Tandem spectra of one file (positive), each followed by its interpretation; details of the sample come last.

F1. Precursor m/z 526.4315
short (up to 5%): 111.116 [C8H15+] 386.174 151.093
medium (5 to 30%): 183.211 [C13H27+] 509.402 [C27H57O8+ (NH3 lost)] 239.146 [C10H23O6+] 178.113 283.174 [C12H27O7+] 271.265 [C17H35O2+] 328.205 134.089 221.137 315.288 510.407
tall (over 30%): 133.086 177.112 327.201 [C14H31O8+ (C13H29N lost)]
Which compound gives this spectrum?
C27H60NO8+; most likely C27H56O8 as [M+NH4]+. No structure assigned. Class: Organooxygen compounds. Observed at 9.2 min.
Structure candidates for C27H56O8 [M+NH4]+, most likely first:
CCCCCCCCCCCCCOCCOCCOCCOCCOCCOCCOCCO (23%)
CC(C)CCCCCCCCCCOCCOCCOCCOCCOCCOCCOCCO (15%)
something else (62%)

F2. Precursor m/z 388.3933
short (up to 5%): 350.374 [C24H48N+ (C3H2 lost)] 339.380
medium (5 to 30%): 368.389 297.334 338.376 [C23H48N+ (C4H2 lost)] 91.054 [C7H7+] 369.392
tall (over 30%): 388.393 [C27H50N+ (precursor)] 296.331 [C20H42N+ (C7H8 lost)]
Annotation?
[M]+ of C27H50N: N-Benzyldimethylstearyl ammonium, CCCCCCCCCCCCCCCCCC[N+](C)(C)Cc1ccccc1, or an isomer much like it. Class: Benzene and substituted derivatives. Observed at 9.4 min.
Structure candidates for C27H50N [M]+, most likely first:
N-Benzyldimethylstearyl ammonium, CCCCCCCCCCCCCCCCCC[N+](C)(C)Cc1ccccc1 (99%)
something else (1%)

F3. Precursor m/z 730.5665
short (up to 5%): 175.094
medium (5 to 30%): 713.536 [C37H77O12+ (NH3 lost)] 221.139 [C10H21O5+] 299.294 [C19H39O2+] 714.542 [C36H76NO12+ (CH4 lost)] 211.241 [C15H31+] 343.317 [C21H43O3+] 131.071 [C6H11O3+] 155.179 [C11H23+] 178.115 117.090 [C6H13O2+] 503.305 [C22H47O12+] 134.089 141.164 [C10H21+] 344.324 265.164 [C12H25O6+] 255.270 [C17H35O+] 161.117 [C8H17O3+] 504.312 111.118 [C8H15+] 127.147 [C9H19+] 353.216 [C16H33O8+] 415.259
tall (over 30%): 133.086 [C6H13O3+] 177.112 730.565 [C37H80NO12+ (precursor)]
What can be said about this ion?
C37H80NO12+; most likely C37H76O12 as [M+NH4]+. No structure assigned. Class: Organooxygen compounds. Observed at 9.9 min.
Structure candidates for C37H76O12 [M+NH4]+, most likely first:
CCCCCCCCCCCCCCCOCCOCCOCCOCCOCCOCCOCCOCCOCCOCCOCCO (44%)
something else (56%)

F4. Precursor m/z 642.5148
short (up to 5%): 131.068 195.121 [C8H19O5+] 255.267 [C17H35O+]
medium (5 to 30%): 625.486 [C33H69O10+ (NH3 lost)] 211.241 [C15H31+] 221.138 [C10H21O5+] 415.251 [C18H39O10+] 642.514 [C33H72NO10+ (precursor)] 134.089 299.293 [C19H39O2+] 265.165 [C12H25O6+] 626.489 117.090 [C6H13O2+] 343.318 [C21H43O3+] 606.392 178.116 309.190 [C14H29O7+] 155.180 [C11H23+] 371.229 [C16H35O9+] 416.254 239.148 [C10H23O6+] 311.288 344.322 606.893 111.117 [C8H15+] 141.164 [C10H21+]
tall (over 30%): 133.086 [C6H13O3+] 177.112
Best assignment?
C33H72NO10+; most likely C33H68O10 as [M+NH4]+. No structure assigned. Class: Organooxygen compounds. Observed at 10.0 min.
Structure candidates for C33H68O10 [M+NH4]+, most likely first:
CCCCCCCCCCCCCCCOCCOCCOCCOCCOCCOCCOCCOCCOCCO (45%)
something else (55%)

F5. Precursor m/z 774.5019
short (up to 5%): 232.128 184.074 144.077 772.531 177.111 165.053 [C9H9O3+] 377.220
medium (5 to 30%): 188.101 133.084
tall (over 30%): 774.503 [C44H73NO8P+ (precursor)]
Which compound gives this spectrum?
PC 36:8, C44H72NO8P, [M+H]+; phosphatidylcholine by its class-specific fragments. Observed at 10.7 min.

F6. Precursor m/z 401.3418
medium (5 to 30%): 175.112 [C12H15O+] 145.100 [C11H13+] 157.102 [C12H13+] 135.117 [C10H15+] 147.117 [C11H15+] 109.099 [C8H13+] 173.132 [C13H17+] 159.117 [C12H15+] 365.321 [C27H41+ (2 H2O lost)] 211.147 [C16H19+ (C11H26O2 lost)] 149.131 [C11H17+] 253.191 311.295 [C20H39O2+ (C7H6 lost)] 149.095 [C10H13O+] 201.125 [C14H17O+] 133.099 [C10H13+] 239.181 163.111 [C11H15O+] 185.133 [C14H17+] 176.115 160.119 384.334 93.070 [C7H9+] 137.130 [C10H17+] 187.145 95.085 [C7H11+]
tall (over 30%): 401.340 [C27H45O2+ (precursor)] 383.329 [C27H43O+ (H2O lost)]
Best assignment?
C27H45O2+; most likely C27H44O2 as [M+H]+. No structure assigned. Observed at 10.8 min.
Structure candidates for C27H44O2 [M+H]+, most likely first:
7-Oxocholesterol, CC(C)CCCC(C)C1CCC2C3C(=O)C=C4CC(O)CCC4(C)C3CCC12C (46%)
CC(C)CCCC(C)C1CCC2C3C(=O)C4OC45CCCCC5(C)C3CCC12C (8%)
7-Dehydrocholesterol 5,6-oxide, CC(C)CCCC(C)C1CCC2C3=CC4OC45CC(O)CCC5(C)C3CCC21C (7%)
CC(C)CCCC(C)C1CCC2C3C(=O)C=C4CCCC(O)C4(C)C3CCC12C (5%)
CC(C)CCCC(C)C1CCC2C3C(C=O)=C4CC(O)CCC4(C)C3CCC12C (4%)
something else (30%)

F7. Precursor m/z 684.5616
medium (5 to 30%): 283.262 [C18H35O2+] 667.531 [C36H75O10+ (NH3 lost)] 415.251 [C18H39O10+] 684.556 [C36H78NO10+ (precursor)] 215.127 [C11H19O4+] 311.293 [C20H39O2+] 341.337 221.139 169.193 [C12H25+] 668.545 155.178 [C11H23+] 117.089 [C6H13O2+] 385.368 284.261 [C17H34NO2+] 426.358 217.132 309.190 [C14H29O7+] 199.131 [C11H19O3+] 183.213 [C13H27+] 312.295 265.164 [C12H25O6+] 127.148 [C9H19+] 681.556 111.117 [C8H15+] 178.115 253.291 [C18H37+]
tall (over 30%): 133.085 177.111
Which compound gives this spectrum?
C36H78NO10+; most likely C36H74O10 as [M+NH4]+. No structure assigned. Class: Organooxygen compounds. Observed at 11.3 min.
Structure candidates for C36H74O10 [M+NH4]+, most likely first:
CCCCCCCCCCCCCCCCCCOCCOCCOCCOCCOCCOCCOCCOCCOCCO (44%)
something else (56%)

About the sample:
Study organism: Homo sapiens
Acquired on: maXis
Material: child mattress dust
Health: no asthma
Study: Mattress Dust
MassIVE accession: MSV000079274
